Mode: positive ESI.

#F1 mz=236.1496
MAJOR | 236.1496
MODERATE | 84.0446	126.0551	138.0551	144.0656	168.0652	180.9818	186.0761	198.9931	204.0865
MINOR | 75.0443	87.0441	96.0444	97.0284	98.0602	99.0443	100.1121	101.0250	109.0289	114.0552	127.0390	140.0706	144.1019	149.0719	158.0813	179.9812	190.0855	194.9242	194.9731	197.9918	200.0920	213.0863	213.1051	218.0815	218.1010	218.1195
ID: Ion formula C10H22NO5+; adduct and structure open. Another ion of the same compound would help confirm this. RT = 0.9 min.
Fragment ions: 75.0443 C3H7O2+; 84.0446 C4H6NO+; 87.0441 C4H7O2+; 96.0444 C5H6NO+; 97.0284 C5H5O2+; 98.0602 C5H8NO+; 99.0443 C5H7O2+; 100.1121 C6H14N+; 109.0289 C6H5O2+; 114.0552 C5H8NO2+; 126.0551 C6H8NO2+; 127.0390 C6H7O3+; 138.0551 C7H8NO2+ (loss of C3H14O3); 140.0706 C7H10NO2+ (loss of C3H12O3); 144.1019 C7H14NO2+ (loss of C3H8O3); 158.0813 C7H12NO3+ (loss of C3H10O2); 236.1496 precursor

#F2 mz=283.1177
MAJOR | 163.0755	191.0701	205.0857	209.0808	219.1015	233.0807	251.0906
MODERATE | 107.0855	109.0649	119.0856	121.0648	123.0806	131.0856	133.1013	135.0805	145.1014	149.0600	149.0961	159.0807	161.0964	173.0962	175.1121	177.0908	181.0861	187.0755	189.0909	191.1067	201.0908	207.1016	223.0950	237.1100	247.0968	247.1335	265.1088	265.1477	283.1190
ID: Ion formula C14H19O6+; adduct and structure open. RT = 4.2 min.
Fragment ions: 107.0855 C8H11+; 109.0649 C7H9O+; 119.0856 C9H11+; 121.0648 C8H9O+; 123.0806 C8H11O+; 131.0856 C10H11+; 133.1013 C10H13+; 135.0805 C9H11O+; 145.1014 C11H13+; 149.0600 C9H9O2+; 149.0961 C10H13O+; 159.0807 C11H11O+; 161.0964 C11H13O+; 163.0755 C10H11O2+; 173.0962 C12H13O+; 175.1121 C12H15O+; 177.0908 C11H13O2+; 181.0861 C10H13O3+; 187.0755 C12H11O2+ (loss of C2H8O4); 189.0909 C12H13O2+ (loss of C2H6O4); 191.0701 C11H11O3+ (loss of C3H8O3); 191.1067 C12H15O2+ (loss of C2H4O4); 201.0908 C13H13O2+ (loss of CH6O4); 205.0857 C12H13O3+ (loss of C2H6O3); 207.1016 C12H15O3+ (loss of C2H4O3); 209.0808 C11H13O4+ (loss of C3H6O2); 219.1015 C13H15O3+ (loss of CH2O2 + H2O); 233.0807 C13H13O4+ (loss of CH6O2); 247.0968 C14H15O4+ (loss of 2 H2O); 251.0906 C13H15O5+ (loss of CH4O); 283.1190 precursor

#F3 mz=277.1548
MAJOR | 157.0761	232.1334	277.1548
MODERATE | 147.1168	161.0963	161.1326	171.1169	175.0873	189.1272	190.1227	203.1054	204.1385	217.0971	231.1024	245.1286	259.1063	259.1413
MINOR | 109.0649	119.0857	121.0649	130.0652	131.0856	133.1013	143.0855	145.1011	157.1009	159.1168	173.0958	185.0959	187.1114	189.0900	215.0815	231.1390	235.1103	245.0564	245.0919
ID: Likely formula C15H20N2O3 ([M+H]+, ion C15H21N2O3+). RT = 4.4 min.
Fragment ions: 109.0649 C7H9O+; 119.0857 C9H11+; 121.0649 C8H9O+; 130.0652 C9H8N+; 131.0856 C10H11+; 133.1013 C10H13+; 143.0855 C11H11+; 145.1011 C11H13+; 147.1168 C11H15+; 157.0761 C10H9N2+; 157.1009 C12H13+; 159.1168 C12H15+; 161.0963 C11H13O+; 161.1326 C12H17+; 171.1169 C13H15+; 173.0958 C12H13O+; 175.0873 C10H11N2O+; 185.0959 C13H13O+ (loss of C2H8N2O2); 187.1114 C13H15O+ (loss of C2H6N2O2); 189.1272 C13H17O+ (loss of C2H4N2O2); 190.1227 C12H16NO+ (loss of C3H5NO2); 204.1385 C13H18NO+ (loss of C2H3NO2); 215.0815 C12H11N2O2+ (loss of C3H10O); 217.0971 C12H13N2O2+ (loss of C3H8O); 231.1024 C14H15O3+ (loss of CH6N2); 232.1334 C14H18NO2+ (loss of CH3NO); 245.1286 C14H17N2O2+ (loss of CH4O); 277.1548 precursor

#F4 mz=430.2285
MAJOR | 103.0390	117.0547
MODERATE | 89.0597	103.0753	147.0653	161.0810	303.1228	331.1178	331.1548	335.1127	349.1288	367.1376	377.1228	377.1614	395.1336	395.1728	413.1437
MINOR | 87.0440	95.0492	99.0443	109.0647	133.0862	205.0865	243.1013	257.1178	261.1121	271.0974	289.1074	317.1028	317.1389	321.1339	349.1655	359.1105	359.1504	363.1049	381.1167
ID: Likely formula C17H32O11 ([M+NH4]+, ion C17H36NO11+). RT = 4.5 min.
Ranked candidates for C17H32O11 [M+NH4]+: COC(=O)COCCOCCOCCOCCOCCOCCOCC(=O)O (44%); other (56%)
Fragment ions: 87.0440 C4H7O2+; 89.0597 C4H9O2+; 95.0492 C6H7O+; 99.0443 C5H7O2+; 103.0390 C4H7O3+; 103.0753 C5H11O2+; 117.0547 C5H9O3+; 133.0862 C6H13O3+; 147.0653 C6H11O4+; 161.0810 C7H13O4+

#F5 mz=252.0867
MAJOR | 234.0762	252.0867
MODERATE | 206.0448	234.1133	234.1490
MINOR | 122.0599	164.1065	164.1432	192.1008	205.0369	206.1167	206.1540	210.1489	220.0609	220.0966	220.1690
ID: Ion formula C12H14NO5+; adduct and structure open. RT = 4.3 min.
Fragment ions: 206.0448 C10H8NO4+ (loss of C2H6O); 234.0762 C12H12NO4+ (loss of H2O); 252.0867 precursor

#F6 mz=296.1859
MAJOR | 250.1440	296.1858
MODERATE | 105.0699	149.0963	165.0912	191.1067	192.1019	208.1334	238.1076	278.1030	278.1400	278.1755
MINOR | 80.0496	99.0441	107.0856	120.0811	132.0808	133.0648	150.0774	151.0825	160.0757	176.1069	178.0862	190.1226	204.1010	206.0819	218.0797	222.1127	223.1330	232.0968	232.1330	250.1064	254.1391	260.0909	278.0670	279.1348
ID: Best ion formula, uncertain: C16H26NO4+. RT = 3.1 min.
Fragment ions: 80.0496 C5H6N+; 99.0441 C5H7O2+; 105.0699 C8H9+; 107.0856 C8H11+; 120.0811 C8H10N+; 132.0808 C9H10N+; 133.0648 C9H9O+; 149.0963 C10H13O+; 160.0757 C10H10NO+; 165.0912 C10H13O2+; 176.1069 C11H14NO+; 178.0862 C10H12NO2+; 190.1226 C12H16NO+; 191.1067 C12H15O2+; 192.1019 C11H14NO2+; 208.1334 C12H18NO2+ (loss of C4H8O2); 222.1127 C12H16NO3+ (loss of C4H10O); 223.1330 C13H19O3+ (loss of C3H7NO); 232.1330 C14H18NO2+ (loss of C2H8O2); 238.1076 C12H16NO4+ (loss of C4H10); 250.1440 C14H20NO3+ (loss of C2H6O); 254.1391 C13H20NO4+ (loss of C3H6); 278.1755 C16H24NO3+ (loss of H2O); 296.1858 precursor

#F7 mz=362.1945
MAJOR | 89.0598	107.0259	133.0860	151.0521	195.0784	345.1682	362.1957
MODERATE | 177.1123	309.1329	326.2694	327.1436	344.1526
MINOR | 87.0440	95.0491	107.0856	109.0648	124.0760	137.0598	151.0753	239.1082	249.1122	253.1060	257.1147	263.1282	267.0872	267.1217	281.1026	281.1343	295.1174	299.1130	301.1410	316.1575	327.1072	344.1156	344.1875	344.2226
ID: Likely formula C14H29ClO7 ([M+NH4]+, ion C14H33ClNO7+). RT = 4.8 min.
Ranked candidates for C14H29ClO7 [M+NH4]+: OCCOCCOCCOCCOCCOCCOCCCl (43%); other (57%)
Fragment ions: 89.0598 C4H9O2+; 107.0259 C4H8ClO+; 133.0860 C6H13O3+; 151.0521 C6H12ClO2+; 177.1123 C8H17O4+; 195.0784 C8H16ClO3+; 345.1682 C14H30ClO7+ (loss of NH3); 362.1957 precursor

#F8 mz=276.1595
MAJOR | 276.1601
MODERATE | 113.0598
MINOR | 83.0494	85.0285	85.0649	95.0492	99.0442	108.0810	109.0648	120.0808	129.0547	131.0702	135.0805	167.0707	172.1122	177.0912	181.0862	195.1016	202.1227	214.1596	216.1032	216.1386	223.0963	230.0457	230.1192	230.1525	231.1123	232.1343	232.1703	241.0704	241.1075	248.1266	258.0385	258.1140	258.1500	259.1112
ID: Ion formula C16H22NO3+; adduct and structure open. RT = 2.8 min.
Fragment ions: 83.0494 C5H7O+; 85.0285 C4H5O2+; 85.0649 C5H9O+; 95.0492 C6H7O+; 99.0442 C5H7O2+; 108.0810 C7H10N+; 109.0648 C7H9O+; 113.0598 C6H9O2+; 120.0808 C8H10N+; 129.0547 C6H9O3+; 131.0702 C6H11O3+; 135.0805 C9H11O+; 167.0707 C9H11O3+; 172.1122 C12H14N+; 177.0912 C11H13O2+ (loss of C5H9NO); 181.0862 C10H13O3+ (loss of C6H9N); 195.1016 C11H15O3+ (loss of C5H7N); 202.1227 C13H16NO+ (loss of C3H6O2); 214.1596 C15H20N+ (loss of CH2O3); 216.1386 C14H18NO+ (loss of C2H4O2); 232.1343 C14H18NO2+ (loss of C2H4O); 232.1703 C15H22NO+ (loss of CO2); 258.1500 C16H20NO2+ (loss of H2O); 276.1601 precursor

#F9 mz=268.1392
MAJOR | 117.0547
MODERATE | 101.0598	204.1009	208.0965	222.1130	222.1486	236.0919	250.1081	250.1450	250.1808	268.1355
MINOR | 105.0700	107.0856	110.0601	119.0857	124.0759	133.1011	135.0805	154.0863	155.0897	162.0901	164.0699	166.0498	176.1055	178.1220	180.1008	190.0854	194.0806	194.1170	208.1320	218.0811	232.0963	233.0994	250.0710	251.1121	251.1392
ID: Likely formula C10H18O7 ([M+NH4]+, ion C10H22NO7+). RT = 4.1 min.
Fragment ions: 101.0598 C5H9O2+; 117.0547 C5H9O3+; 154.0863 C8H12NO2+

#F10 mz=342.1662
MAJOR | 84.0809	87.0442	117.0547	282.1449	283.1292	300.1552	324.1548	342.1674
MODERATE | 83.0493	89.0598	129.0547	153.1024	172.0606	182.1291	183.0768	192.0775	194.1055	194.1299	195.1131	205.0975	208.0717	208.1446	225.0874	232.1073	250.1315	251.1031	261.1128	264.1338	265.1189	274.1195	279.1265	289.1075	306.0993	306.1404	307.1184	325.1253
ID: Best ion formula, uncertain: C15H24N3O6+. RT = 4.1 min.
Fragment ions: 83.0493 C5H7O+; 84.0809 C5H10N+; 87.0442 C4H7O2+; 89.0598 C4H9O2+; 117.0547 C5H9O3+; 129.0547 C6H9O3+; 153.1024 C8H13N2O+; 172.0606 C7H10NO4+; 182.1291 C9H16N3O+; 183.0768 C8H11N2O3+; 192.0775 C9H10N3O2+; 194.1055 C10H14N2O2+•; 195.1131 C10H15N2O2+; 205.0975 C11H13N2O2+; 208.0717 C9H10N3O3+; 208.1446 C11H18N3O+; 225.0874 C10H13N2O4+; 232.1073 C12H14N3O2+; 250.1315 C13H18N2O3+•; 251.1031 C12H15N2O4+ (loss of C3H9NO2); 264.1338 C13H18N3O3+ (loss of C2H6O3); 265.1189 C13H17N2O4+ (loss of C2H7NO2); 274.1195 C14H16N3O3+ (loss of CH8O3); 282.1449 C13H20N3O4+ (loss of C2H4O2); 283.1292 C13H19N2O5+ (loss of C2H5NO); 300.1552 C13H22N3O5+ (loss of C2H2O); 324.1548 C15H22N3O5+ (loss of H2O); 342.1674 precursor

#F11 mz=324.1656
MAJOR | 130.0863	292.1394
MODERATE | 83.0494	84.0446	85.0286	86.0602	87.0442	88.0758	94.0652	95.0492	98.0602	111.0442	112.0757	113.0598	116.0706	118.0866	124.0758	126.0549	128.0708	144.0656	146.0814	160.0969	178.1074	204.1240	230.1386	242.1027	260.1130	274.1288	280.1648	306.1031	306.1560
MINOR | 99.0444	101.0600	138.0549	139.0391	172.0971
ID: Ion formula C13H26NO8+; adduct and structure open. Likely class: Organooxygen compounds. RT = 0.9 min.
Fragment ions: 83.0494 C5H7O+; 84.0446 C4H6NO+; 85.0286 C4H5O2+; 86.0602 C4H8NO+; 87.0442 C4H7O2+; 88.0758 C4H10NO+; 94.0652 C6H8N+; 95.0492 C6H7O+; 98.0602 C5H8NO+; 99.0444 C5H7O2+; 101.0600 C5H9O2+; 111.0442 C6H7O2+; 112.0757 C6H10NO+; 113.0598 C6H9O2+; 116.0706 C5H10NO2+; 118.0866 C5H12NO2+; 124.0758 C7H10NO+; 126.0549 C6H8NO2+; 128.0708 C6H10NO2+; 130.0863 C6H12NO2+; 138.0549 C7H8NO2+; 139.0391 C7H7O3+; 144.0656 C6H10NO3+; 146.0814 C6H12NO3+; 160.0969 C7H14NO3+; 172.0971 C8H14NO3+; 178.1074 C7H16NO4+; 204.1240 C9H18NO4+; 230.1386 C11H20NO4+ (loss of C2H6O4); 242.1027 C11H16NO5+ (loss of C2H10O3); 260.1130 C11H18NO6+ (loss of C2H8O2); 274.1288 C12H20NO6+ (loss of CH6O2); 292.1394 C12H22NO7+ (loss of CH4O)

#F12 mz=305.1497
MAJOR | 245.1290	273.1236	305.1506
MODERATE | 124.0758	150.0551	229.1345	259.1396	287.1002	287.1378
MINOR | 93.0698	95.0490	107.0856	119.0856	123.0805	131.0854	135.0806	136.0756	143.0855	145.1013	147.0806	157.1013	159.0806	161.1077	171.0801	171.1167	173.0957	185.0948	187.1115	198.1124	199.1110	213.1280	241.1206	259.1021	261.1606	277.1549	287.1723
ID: Best ion formula, uncertain: C16H21N2O4+. RT = 3.9 min.
Fragment ions: 93.0698 C7H9+; 95.0490 C6H7O+; 107.0856 C8H11+; 119.0856 C9H11+; 123.0805 C8H11O+; 124.0758 C7H10NO+; 131.0854 C10H11+; 135.0806 C9H11O+; 143.0855 C11H11+; 145.1013 C11H13+; 147.0806 C10H11O+; 150.0551 C8H8NO2+; 157.1013 C12H13+; 159.0806 C11H11O+; 161.1077 C10H13N2+; 171.0801 C12H11O+; 171.1167 C13H15+; 173.0957 C12H13O+; 198.1124 C10H16NO3+; 199.1110 C14H15O+; 213.1280 C15H17O+ (loss of CH4N2O3); 229.1345 C14H17N2O+ (loss of C2H4O3); 245.1290 C14H17N2O2+ (loss of C2H4O2); 261.1606 C15H21N2O2+ (loss of CO2); 273.1236 C15H17N2O3+ (loss of CH4O); 277.1549 C15H21N2O3+ (loss of CO); 305.1506 precursor

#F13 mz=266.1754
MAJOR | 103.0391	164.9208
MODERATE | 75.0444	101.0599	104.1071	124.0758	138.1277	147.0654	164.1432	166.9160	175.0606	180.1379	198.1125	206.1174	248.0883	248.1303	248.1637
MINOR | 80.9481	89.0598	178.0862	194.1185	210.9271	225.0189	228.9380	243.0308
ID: Ion formula C15H24NO3+; adduct and structure open. RT = 0.7 min.
Fragment ions: 75.0444 C3H7O2+; 101.0599 C5H9O2+; 103.0391 C4H7O3+; 104.1071 C5H14NO+; 124.0758 C7H10NO+; 138.1277 C9H16N+; 164.1432 C11H18N+; 180.1379 C11H18NO+ (loss of C4H6O2); 194.1185 C11H16NO2+ (loss of C4H8O); 198.1125 C10H16NO3+ (loss of C5H8); 206.1174 C12H16NO2+ (loss of C3H8O); 248.1637 C15H22NO2+ (loss of H2O)

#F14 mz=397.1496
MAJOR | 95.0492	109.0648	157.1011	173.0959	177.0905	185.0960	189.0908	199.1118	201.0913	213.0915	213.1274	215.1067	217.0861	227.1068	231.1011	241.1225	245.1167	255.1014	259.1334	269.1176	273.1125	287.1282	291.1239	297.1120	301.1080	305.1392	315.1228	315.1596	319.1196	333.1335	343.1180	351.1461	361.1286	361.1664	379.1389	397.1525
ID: No confident match or formula. RT = 4.3 min

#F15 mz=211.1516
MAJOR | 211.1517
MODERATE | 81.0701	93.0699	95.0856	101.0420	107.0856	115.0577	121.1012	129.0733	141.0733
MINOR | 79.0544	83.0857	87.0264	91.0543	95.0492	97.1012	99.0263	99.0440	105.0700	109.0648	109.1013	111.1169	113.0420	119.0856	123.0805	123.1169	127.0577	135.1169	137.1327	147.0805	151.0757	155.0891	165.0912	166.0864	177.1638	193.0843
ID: Ion formula C13H23S+; adduct and structure open. RT = 3.5 min.
Fragment ions: 79.0544 C6H7+; 81.0701 C6H9+; 83.0857 C6H11+; 87.0264 C4H7S+; 91.0543 C7H7+; 93.0699 C7H9+; 95.0856 C7H11+; 97.1012 C7H13+; 99.0263 C5H7S+; 101.0420 C5H9S+; 105.0700 C8H9+; 107.0856 C8H11+; 109.1013 C8H13+; 111.1169 C8H15+; 113.0420 C6H9S+ (loss of C7H14); 115.0577 C6H11S+ (loss of C7H12); 119.0856 C9H11+ (loss of C4H12S); 121.1012 C9H13+ (loss of C4H10S); 123.1169 C9H15+ (loss of C4H8S); 127.0577 C7H11S+ (loss of C6H12); 129.0733 C7H13S+ (loss of C6H10); 135.1169 C10H15+ (loss of C3H8S); 137.1327 C10H17+ (loss of C3H6S); 141.0733 C8H13S+ (loss of C5H10); 155.0891 C9H15S+ (loss of C4H8); 177.1638 C13H21+ (loss of H2S); 211.1517 precursor

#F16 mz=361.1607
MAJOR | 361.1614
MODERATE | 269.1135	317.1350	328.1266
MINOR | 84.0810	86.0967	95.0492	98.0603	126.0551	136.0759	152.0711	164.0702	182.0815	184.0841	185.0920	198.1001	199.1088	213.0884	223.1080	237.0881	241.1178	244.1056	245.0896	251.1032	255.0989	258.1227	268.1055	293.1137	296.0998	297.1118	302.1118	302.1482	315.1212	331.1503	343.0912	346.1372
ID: Likely formula C15H24N2O8 ([M+H]+, ion C15H25N2O8+). Likely class: Carboxylic acids and derivatives. RT = 1.0 min.
Ranked candidates for C15H24N2O8 [M+H]+: COC1=C(NC(C(=O)O)C(C)O)CC(O)(CO)CC1=NC=C(O)CO (in silico) (6%); COC1=C(NCC(C)=O)CC(O)(CO)C(O)C1=NC(C(=O)O)C(C)O (4%); other (90%)
Fragment ions: 84.0810 C5H10N+; 86.0967 C5H12N+; 95.0492 C6H7O+; 98.0603 C5H8NO+; 126.0551 C6H8NO2+; 136.0759 C8H10NO+; 152.0711 C8H10NO2+; 164.0702 C9H10NO2+; 182.0815 C9H12NO3+; 184.0841 C8H12N2O3+•; 185.0920 C8H13N2O3+; 199.1088 C9H15N2O3+; 223.1080 C11H15N2O3+; 241.1178 C11H17N2O4+; 244.1056 C10H16N2O5+•; 251.1032 C12H15N2O4+; 268.1055 C12H16N2O5+•; 269.1135 C12H17N2O5+ (loss of C3H8O3); 293.1137 C14H17N2O5+ (loss of CH8O3); 296.0998 C13H16N2O6+•; 302.1482 C13H22N2O6+•; 317.1350 C13H21N2O7+ (loss of C2H4O); 328.1266 C14H20N2O7+•; 331.1503 C14H23N2O7+ (loss of CH2O); 346.1372 C14H22N2O8+•; 361.1614 precursor

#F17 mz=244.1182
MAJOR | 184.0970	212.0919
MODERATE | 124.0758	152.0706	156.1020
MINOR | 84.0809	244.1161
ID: Ion formula C11H18NO5+; adduct and structure open. Likely class: Carboxylic acids and derivatives. RT = 4.8 min.
Fragment ions: 124.0758 C7H10NO+; 152.0706 C8H10NO2+ (loss of C3H8O3); 156.1020 C8H14NO2+ (loss of C3H4O3); 184.0970 C9H14NO3+ (loss of C2H4O2); 212.0919 C10H14NO4+ (loss of CH4O); 244.1161 precursor

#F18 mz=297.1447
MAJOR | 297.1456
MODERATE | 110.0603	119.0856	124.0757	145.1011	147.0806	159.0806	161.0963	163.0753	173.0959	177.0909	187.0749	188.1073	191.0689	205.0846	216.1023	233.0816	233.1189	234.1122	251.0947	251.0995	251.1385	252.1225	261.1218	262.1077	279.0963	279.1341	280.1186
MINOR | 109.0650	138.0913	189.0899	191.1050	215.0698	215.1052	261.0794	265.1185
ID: Ion formula C14H21N2O5+; adduct and structure open. RT = 2.8 min.
Fragment ions: 109.0650 C7H9O+; 110.0603 C6H8NO+; 119.0856 C9H11+; 124.0757 C7H10NO+; 138.0913 C8H12NO+; 145.1011 C11H13+; 147.0806 C10H11O+; 159.0806 C11H11O+; 161.0963 C11H13O+; 163.0753 C10H11O2+; 173.0959 C12H13O+; 177.0909 C11H13O2+; 187.0749 C12H11O2+; 188.1073 C12H14NO+; 215.0698 C13H11O3+ (loss of CH10N2O2); 216.1023 C13H14NO2+ (loss of CH7NO3); 233.0816 C13H13O4+ (loss of CH8N2O); 234.1122 C13H16NO3+ (loss of CH5NO2); 251.1385 C13H19N2O3+ (loss of CH2O2); 252.1225 C13H18NO4+ (loss of CH3NO); 262.1077 C14H16NO4+ (loss of H2O + NH3); 265.1185 C13H17N2O4+ (loss of CH4O); 279.1341 C14H19N2O4+ (loss of H2O); 280.1186 C14H18NO5+ (loss of NH3); 297.1456 precursor

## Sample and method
Source given for the study: environmental samples
Acquired on: Q Exactive
Preparation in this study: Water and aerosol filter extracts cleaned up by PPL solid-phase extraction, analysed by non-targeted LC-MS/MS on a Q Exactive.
Material: coastal water dissolved organic matter (PPL extract)
Data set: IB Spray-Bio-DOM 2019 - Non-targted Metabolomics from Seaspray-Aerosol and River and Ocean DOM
